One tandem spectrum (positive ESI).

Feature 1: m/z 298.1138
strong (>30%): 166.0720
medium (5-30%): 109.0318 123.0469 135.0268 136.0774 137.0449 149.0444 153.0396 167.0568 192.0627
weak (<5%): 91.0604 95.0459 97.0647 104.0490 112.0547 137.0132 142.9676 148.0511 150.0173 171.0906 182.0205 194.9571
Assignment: The ion is C11H16N5O5+. Class: Purine nucleosides. tR 66 s.
Peak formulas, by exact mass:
- 167.0568 = C6H7N4O2+
- 166.0720 = C6H8N5O+
- 153.0396 = C5H5N4O2+
- 148.0511 = C7H6N3O+
- 104.0490 = C7H6N+

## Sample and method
Organism or sample type: Mus musculus
MS platform: maXis
Preparation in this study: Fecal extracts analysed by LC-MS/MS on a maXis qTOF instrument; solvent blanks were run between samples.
Study design: Mouse fecal samples were collected longitudinally before and after antibiotic treatment, with mice gavaged with different bile acids. The design follows each mouse over time: pre-antibiotic, during treatment, and recovery.
Method: maXis qTOF, LC-MS/MS
Time: 48 hours
Treatment: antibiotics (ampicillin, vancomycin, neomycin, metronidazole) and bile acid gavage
Material: feces
Title: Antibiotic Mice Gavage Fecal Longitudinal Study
